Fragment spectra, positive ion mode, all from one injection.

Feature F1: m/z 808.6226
#1 749.5505; I=13 [C44H78O7P+]
#2 625.5154; I=13
#3 446.3385; I=14 [C24H49NO4P+]
#4 419.3532; I=14 [C27H47O3+]
#5 418.3038; I=6
#6 417.3365; I=70 [C27H45O3+]
#7 392.2919; I=12 [C20H43NO4P+]
#8 391.3201; I=22 [C25H43O3+]
#9 388.2942; I=7
#10 363.2895; I=76 [C23H39O3+]
#11 348.3629; I=8 [C24H46N+]
#12 294.3151; I=8 [C20H40N+]
#13 279.2875; I=6
#14 265.2707; I=9
#15 264.2681; I=22 [C18H34N+]
#16 184.0732; I=100 [C5H15NO4P+]
#17 146.9818; I=43
#18 135.1163; I=7 [C10H15+]
#19 121.1011; I=10 [C9H13+]
#20 109.1012; I=12 [C8H13+]
#21 95.0857; I=18 [C7H11+]
#22 93.0701; I=9 [C7H9+]
Result: Composition C47H87NO7P+; not identified further. Likely class: Glycerophospholipids. Retention 61.1 min.

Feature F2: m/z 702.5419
#1 364.2607; I=15 [C18H39NO4P+]
#2 339.2890; I=100 [C21H39O3+]
#3 313.2728; I=3
#4 311.2575; I=3
#5 266.2840; I=25 [C18H36N+]
#6 265.2522; I=5 [C18H33O+]
#7 247.2417; I=4 [C18H31+]
#8 184.0730; I=6 [C5H15NO4P+]
#9 163.1480; I=3
#10 153.1275; I=2
#11 149.1324; I=6 [C11H17+]
#12 139.1118; I=2
#13 135.1167; I=11 [C10H15+]
#14 123.1168; I=4 [C9H15+]
#15 121.1012; I=12 [C9H13+]
#16 111.1168; I=4
#17 111.0805; I=2
#18 109.1012; I=10 [C8H13+]
#19 107.0856; I=5 [C8H11+]
#20 97.1012; I=11 [C7H13+]
#21 95.0856; I=15 [C7H11+]
#22 93.0700; I=5 [C7H9+]
Result: Ion C39H77NO7P+, likely [M+H]+ of C39H76NO7P; structure open. Likely class: Glycerophospholipids. Retention 61.5 min.

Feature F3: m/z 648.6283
#1 631.6208; I=10
#2 619.6229; I=1
#3 367.3788; I=1
#4 283.2823; I=16
#5 282.2789; I=23 [C18H36NO+]
#6 265.2716; I=71
#7 264.2682; I=100 [C18H34N+]
#8 253.2717; I=18
#9 252.2682; I=28 [C17H34N+]
#10 247.2419; I=1
#11 135.1166; I=3
#12 121.1011; I=4 [C9H13+]
#13 109.1011; I=3
#14 107.0853; I=2
#15 97.1013; I=1
#16 95.0856; I=4
#17 93.0700; I=2
Result: Lipid: Cer 18:1;O2/24:1 (C42H81NO3, [M+H]+). Retention 61.6 min.

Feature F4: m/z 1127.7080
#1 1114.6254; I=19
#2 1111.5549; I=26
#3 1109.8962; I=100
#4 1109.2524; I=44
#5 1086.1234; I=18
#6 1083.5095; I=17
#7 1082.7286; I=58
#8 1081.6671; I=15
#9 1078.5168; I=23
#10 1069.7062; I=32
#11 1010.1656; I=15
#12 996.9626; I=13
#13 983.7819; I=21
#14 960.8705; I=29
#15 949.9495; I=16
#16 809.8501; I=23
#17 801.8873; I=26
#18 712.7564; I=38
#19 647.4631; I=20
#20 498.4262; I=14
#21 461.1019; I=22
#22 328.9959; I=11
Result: Unassigned. Retention 61.6 min.

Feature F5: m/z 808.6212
#1 765.5646; I=18 [C44H80NO7P+•]
#2 749.5472; I=21 [C44H78O7P+]
#3 625.5120; I=20
#4 448.3547; I=45 [C24H51NO4P+]
#5 417.3358; I=19 [C27H45O3+]
#6 389.3046; I=54 [C25H41O3+]
#7 361.2731; I=99 [C23H37O3+]
#8 350.3777; I=29 [C24H48N+]
#9 203.1794; I=19 [C15H23+]
#10 184.0729; I=100 [C5H15NO4P+]
#11 164.0082; I=23
#12 146.9817; I=67
#13 133.1011; I=17 [C10H13+]
#14 131.0853; I=9 [C10H11+]
#15 129.0549; I=11 [C6H9O3+]
#16 121.1013; I=20 [C9H13+]
#17 120.9661; I=16
#18 119.0855; I=16 [C9H11+]
#19 107.0855; I=12 [C8H11+]
#20 95.0855; I=21 [C7H11+]
#21 93.0701; I=14 [C7H9+]
#22 91.0544; I=14 [C7H7+]
Result: Composition C47H87NO7P+; not identified further. Likely class: Glycerophospholipids. Retention 62.5 min.

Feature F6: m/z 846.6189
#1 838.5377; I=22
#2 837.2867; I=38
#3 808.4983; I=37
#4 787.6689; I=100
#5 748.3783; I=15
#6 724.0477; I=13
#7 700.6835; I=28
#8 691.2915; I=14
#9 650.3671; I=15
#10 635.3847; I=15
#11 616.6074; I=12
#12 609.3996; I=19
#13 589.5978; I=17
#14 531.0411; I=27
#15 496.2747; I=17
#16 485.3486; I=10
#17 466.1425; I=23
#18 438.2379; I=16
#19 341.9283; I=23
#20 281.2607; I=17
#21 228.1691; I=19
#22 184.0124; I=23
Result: Unassigned. Retention 63.6 min.

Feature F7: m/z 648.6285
#1 648.6234; I=1 [C42H82NO3+ precursor]
#2 630.6172; I=3
#3 618.6172; I=1
#4 384.3828; I=1
#5 282.2788; I=18 [C18H36NO+]
#6 264.2682; I=100 [C18H34N+]
#7 252.2683; I=28 [C17H34N+]
#8 135.1167; I=1
#9 121.1011; I=2
#10 109.1013; I=1
#11 95.0856; I=2
Result: Level 3: Cer 18:1;O2/24:1 | C42H81NO3 | [M+H]+. Retention 63.6 min.

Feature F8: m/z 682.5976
#1 521.4554; I=85 [C33H61O4+]
#2 493.4246; I=94 [C31H57O4+]
#3 465.3933; I=56 [C29H53O4+]
#4 439.3767; I=9 [C27H51O4+]
#5 437.3616; I=58 [C27H49O4+]
#6 411.3464; I=67 [C25H47O4+]
#7 383.3150; I=100 [C23H43O4+]
#8 265.2518; I=15 [C18H33O+]
#9 237.2206; I=11 [C16H29O+]
#10 211.2054; I=6 [C14H27O+]
#11 183.1741; I=9 [C12H23O+]
#12 155.1428; I=23 [C10H19O+]
#13 149.1323; I=5 [C11H17+]
#14 137.1324; I=10 [C10H17+]
#15 135.1167; I=10 [C10H15+]
#16 127.1116; I=23 [C8H15O+]
#17 123.1168; I=8 [C9H15+]
#18 121.1011; I=9 [C9H13+]
#19 111.1164; I=5 [C8H15+]
#20 109.1012; I=24 [C8H13+]
#21 97.1011; I=9 [C7H13+]
#22 95.0855; I=30 [C7H11+]
Result: Level 3: TG 38:1 | C41H76O6 | [M+NH4]+. Retention 63.6 min.

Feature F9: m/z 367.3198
#1 367.3201; I=100 [C23H43O3+ precursor]
#2 293.2834; I=6 [C20H37O+]
#3 275.2728; I=4 [C20H35+]
#4 191.1794; I=1 [C14H23+]
#5 177.1634; I=2 [C13H21+]
#6 163.1477; I=3 [C12H19+]
#7 153.1269; I=2 [C10H17O+]
#8 149.1322; I=6 [C11H17+]
#9 139.1115; I=2 [C9H15O+]
#10 137.1323; I=2 [C10H17+]
#11 135.1167; I=10 [C10H15+]
#12 125.0959; I=2 [C8H13O+]
#13 123.1167; I=6 [C9H15+]
#14 121.1011; I=10 [C9H13+]
#15 111.1168; I=6 [C8H15+]
#16 111.0802; I=2 [C7H11O+]
#17 109.1012; I=12 [C8H13+]
#18 107.0855; I=3 [C8H11+]
#19 97.1012; I=13 [C7H13+]
#20 97.0648; I=2 [C6H9O+]
#21 95.0855; I=15 [C7H11+]
#22 93.0698; I=3 [C7H9+]
Result: [M+H-H2O]+ of MG 20:1, C23H44O4. Retention 64.1 min.

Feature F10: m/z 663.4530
#1 607.3910; I=2 [C38H56O4P+]
#2 551.3271; I=18 [C34H48O4P+]
#3 495.2649; I=100 [C30H40O4P+]
#4 439.2025; I=41 [C26H32O4P+]
#5 383.1401; I=7 [C22H24O4P+]
#6 282.2781; I=1
#7 279.2865; I=1
#8 278.2839; I=3
#9 265.2710; I=2
#10 264.2680; I=5
#11 252.2673; I=2
#12 121.1009; I=1
#13 109.1013; I=2
#14 97.1010; I=2
#15 95.0858; I=3
Result: [M+H]+ of Tris(2,4-di-tert-butylphenyl)phosphate (C42H63O4P); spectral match. CC(C)(C)c1ccc(OP(=O)(Oc2ccc(C(C)(C)C)cc2C(C)(C)C)Oc2ccc(C(C)(C)C)cc2C(C)(C)C)c(C(C)(C)C)c1. (Organic acids and derivatives / Organic phosphoric acids and derivatives). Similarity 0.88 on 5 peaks. Retention 64.5 min.

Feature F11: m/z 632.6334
#1 615.6252; I=3
#2 369.3918; I=3
#3 368.3886; I=2
#4 283.2823; I=15
#5 282.2788; I=20 [C18H36NO+]
#6 265.2717; I=71
#7 264.2683; I=100 [C18H34N+]
#8 253.2718; I=9
#9 252.2683; I=12 [C17H34N+]
#10 135.1166; I=1
#11 121.1011; I=1
#12 95.0855; I=2
Result: Fragments are those of a ceramide. Mass fits Cer 18:1;O2/24:0, C42H83NO3, as [M+H-H2O]+. Retention 64.6 min.

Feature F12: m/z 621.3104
#1 621.3093; I=100 [C33H51O7P2+ precursor]
#2 565.2452; I=3 [C29H43O7P2+]
#3 509.1846; I=32 [C25H35O7P2+]
#4 453.1222; I=14 [C21H27O7P2+]
#5 433.1533; I=25 [C19H31O7P2+]
#6 377.0896; I=3 [C15H23O7P2+]
#7 335.1773; I=13 [C19H28O3P+]
#8 318.8964; I=3
#9 279.1142; I=17 [C15H20O3P+]
#10 271.2052; I=19 [C19H27O+]
#11 252.2695; I=3
#12 243.1732; I=4 [C17H23O+]
#13 223.0513; I=13 [C11H12O3P+]
#14 215.1427; I=11 [C15H19O+]
#15 213.1641; I=4 [C16H21+]
#16 159.0806; I=3 [C11H11O+]
#17 147.1165; I=4 [C11H15+]
#18 121.1005; I=2 [C9H13+]
#19 111.1172; I=2 [C8H15+]
#20 109.1013; I=4 [C8H13+]
#21 97.1011; I=2 [C7H13+]
#22 95.0855; I=5 [C7H11+]
Result: Ion C33H51O7P2+, likely [M+H]+ of C33H50O7P2; structure open. Likely class: Benzene and substituted derivatives. Retention 64.8 min.
Chance of each structure for C33H50O7P2 [M+H]+: CC(C)(C)c1ccc(OP2OCC3(CO2)COP(=O)(Oc2ccc(C(C)(C)C)cc2C(C)(C)C)OC3)c(C(C)(C)C)c1: 0.30; CC(C)(C)c1ccc(OP2(=O)OCC3(CO2)COP(=O)(c2ccc(C(C)(C)C)cc2C(C)(C)C)OC3)c(C(C)(C)C)c1 (in silico): 0.04; not listed: 0.66

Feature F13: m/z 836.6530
#1 653.6001; I=11
#2 476.3858; I=44 [C26H55NO4P+]
#3 378.4093; I=29 [C26H52N+]
#4 361.2734; I=100 [C23H37O3+]
#5 269.2252; I=9 [C20H29+]
#6 203.1791; I=20 [C15H23+]
#7 184.0731; I=41 [C5H15NO4P+]
#8 164.0084; I=6
#9 146.9818; I=13
#10 145.1010; I=8 [C11H13+]
#11 133.1009; I=11 [C10H13+]
#12 131.0857; I=9 [C10H11+]
#13 129.0548; I=12 [C6H9O3+]
#14 121.1013; I=11 [C9H13+]
#15 119.0856; I=23 [C9H11+]
#16 117.0699; I=7 [C9H9+]
#17 109.1014; I=8 [C8H13+]
#18 107.0859; I=7 [C8H11+]
#19 105.0701; I=11 [C8H9+]
#20 95.0855; I=13 [C7H11+]
#21 93.0699; I=11 [C7H9+]
#22 91.0543; I=13 [C7H7+]
Result: Composition C49H91NO7P+; not identified further. Likely class: Glycerophospholipids. Retention 64.9 min.

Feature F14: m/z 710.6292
#1 549.4866; I=26 [C35H65O4+]
#2 521.4553; I=100 [C33H61O4+]
#3 493.4244; I=66 [C31H57O4+]
#4 465.3934; I=81 [C29H53O4+]
#5 439.3776; I=68 [C27H51O4+]
#6 437.3608; I=8 [C27H49O4+]
#7 411.3464; I=87 [C25H47O4+]
#8 265.2523; I=12 [C18H33O+]
#9 237.2207; I=16 [C16H29O+]
#10 211.2053; I=15 [C14H27O+]
#11 183.1738; I=14 [C12H23O+]
#12 155.1428; I=33 [C10H19O+]
#13 149.1323; I=6 [C11H17+]
#14 137.1323; I=16 [C10H17+]
#15 135.1166; I=17 [C10H15+]
#16 127.1115; I=10 [C8H15O+]
#17 123.1168; I=16 [C9H15+]
#18 121.1011; I=13 [C9H13+]
#19 111.1167; I=11 [C8H15+]
#20 109.1012; I=32 [C8H13+]
#21 97.1012; I=15 [C7H13+]
#22 95.0855; I=56 [C7H11+]
Result: Level 3: TG 40:1 | C43H80O6 | [M+NH4]+. Retention 65.2 min.

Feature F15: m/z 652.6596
#1 634.6489; I=100 [C42H84NO2+]
#2 616.6382; I=7 [C42H82NO+]
#3 368.3883; I=19 [C24H50NO+]
#4 312.3257; I=1
#5 302.3051; I=8 [C18H40NO2+]
#6 284.2946; I=38 [C18H38NO+]
#7 266.2840; I=19 [C18H36N+]
#8 254.2837; I=1 [C17H36N+]
#9 123.1167; I=1 [C9H15+]
#10 109.1013; I=2 [C8H13+]
#11 97.1012; I=1 [C7H13+]
#12 95.0856; I=3 [C7H11+]
Result: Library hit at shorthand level: Cer 42:0;O2 | C42H85NO3 | [M+H]+. Compound class: ceramide. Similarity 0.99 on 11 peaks. Retention 65.2 min.

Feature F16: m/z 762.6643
#1 621.6164; I=1
#2 601.5189; I=9 [C39H69O4+]
#3 573.4877; I=21 [C37H65O4+]
#4 519.4399; I=1
#5 491.4093; I=22 [C31H55O4+]
#6 465.3937; I=29 [C29H53O4+]
#7 463.3778; I=10 [C29H51O4+]
#8 265.2518; I=1
#9 263.2367; I=3
#10 237.2211; I=2
#11 186.0774; I=4
#12 185.0767; I=10
#13 184.0731; I=100
#14 155.1429; I=2
#15 137.1324; I=1
#16 135.1167; I=1
#17 127.1119; I=1
#18 125.0000; I=1
#19 123.1171; I=1
#20 121.1013; I=1
#21 109.1014; I=2
#22 95.0857; I=3
Result: Lipid: TG 44:3 (C47H84O6, [M+NH4]+). Sum composition; the individual chains are not resolved. Retention 65.7 min.

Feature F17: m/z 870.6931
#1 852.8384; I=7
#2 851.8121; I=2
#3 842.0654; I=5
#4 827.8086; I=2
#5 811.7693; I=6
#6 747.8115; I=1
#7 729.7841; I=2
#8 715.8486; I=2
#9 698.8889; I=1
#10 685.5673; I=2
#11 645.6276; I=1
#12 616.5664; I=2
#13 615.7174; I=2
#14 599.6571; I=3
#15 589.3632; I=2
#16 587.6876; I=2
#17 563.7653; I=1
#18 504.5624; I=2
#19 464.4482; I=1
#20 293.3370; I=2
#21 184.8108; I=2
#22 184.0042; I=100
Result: Not annotated. Retention 66.4 min.

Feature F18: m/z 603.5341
#1 603.5339; I=100 [C39H71O4+ precursor]
#2 265.2522; I=51 [C18H33O+]
#3 247.2419; I=25 [C18H31+]
#4 177.1637; I=6 [C13H21+]
#5 165.1636; I=9 [C12H21+]
#6 163.1479; I=13 [C12H19+]
#7 153.1274; I=7 [C10H17O+]
#8 151.1480; I=9 [C11H19+]
#9 149.1323; I=30 [C11H17+]
#10 137.1323; I=9 [C10H17+]
#11 135.1168; I=58 [C10H15+]
#12 123.1168; I=23 [C9H15+]
#13 121.1012; I=62 [C9H13+]
#14 113.0960; I=4
#15 111.1169; I=27 [C8H15+]
#16 111.0805; I=5 [C7H11O+]
#17 109.1012; I=63 [C8H13+]
#18 107.0856; I=19 [C8H11+]
#19 97.1013; I=51 [C7H13+]
#20 97.0651; I=4 [C6H9O+]
#21 95.0856; I=97 [C7H11+]
#22 93.0699; I=19 [C7H9+]
Result: Composition C39H71O4+; not identified further. Likely class: Glycerolipids. Retention 66.9 min.

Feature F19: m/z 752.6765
#1 591.5331; I=33 [C38H71O4+]
#2 563.5021; I=68 [C36H67O4+]
#3 549.4877; I=15 [C35H65O4+]
#4 535.4710; I=30 [C34H63O4+]
#5 521.4550; I=15 [C33H61O4+]
#6 507.4400; I=35 [C32H59O4+]
#7 493.4245; I=59 [C31H57O4+]
#8 481.4250; I=43 [C30H57O4+]
#9 479.4091; I=24 [C30H55O4+]
#10 467.4087; I=21 [C29H55O4+]
#11 465.3938; I=49 [C29H53O4+]
#12 453.3932; I=100 [C28H53O4+]
#13 389.3046; I=17 [C25H41O3+]
#14 361.2730; I=28 [C23H37O3+]
#15 265.2521; I=17 [C18H33O+]
#16 137.1324; I=12 [C10H17+]
#17 135.1167; I=13 [C10H15+]
#18 123.1167; I=16 [C9H15+]
#19 121.1011; I=14 [C9H13+]
#20 109.1012; I=30 [C8H13+]
#21 97.1013; I=16 [C7H13+]
#22 95.0856; I=46 [C7H11+]
Result: Level 3: TG 43:1 | C46H86O6 | [M+NH4]+. Retention 67.2 min.

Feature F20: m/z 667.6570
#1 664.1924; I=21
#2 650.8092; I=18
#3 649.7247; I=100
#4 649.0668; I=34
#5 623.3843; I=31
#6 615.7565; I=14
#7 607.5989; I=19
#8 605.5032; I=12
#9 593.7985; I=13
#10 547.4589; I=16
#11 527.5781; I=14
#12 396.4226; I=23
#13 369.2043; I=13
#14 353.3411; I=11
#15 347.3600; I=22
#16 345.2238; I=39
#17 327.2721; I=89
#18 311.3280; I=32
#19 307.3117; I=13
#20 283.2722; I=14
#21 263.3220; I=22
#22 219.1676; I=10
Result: Unknown. Retention 67.4 min.

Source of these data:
Organism or sample type: Homo sapiens
Instrument: LTQ Orbitrap Velos
Preparation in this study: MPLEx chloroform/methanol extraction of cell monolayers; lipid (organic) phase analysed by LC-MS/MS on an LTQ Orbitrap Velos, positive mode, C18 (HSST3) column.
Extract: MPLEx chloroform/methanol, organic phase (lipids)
Time: 12 h
Method: lipidomics LC-MS/MS, positive mode, C18 column, LTQ Orbitrap Velos
Treatment: pandemic H1N1 influenza virus (Cal04)
Strain: Calu-3
Material: cultured lung cells, lipid extract
Data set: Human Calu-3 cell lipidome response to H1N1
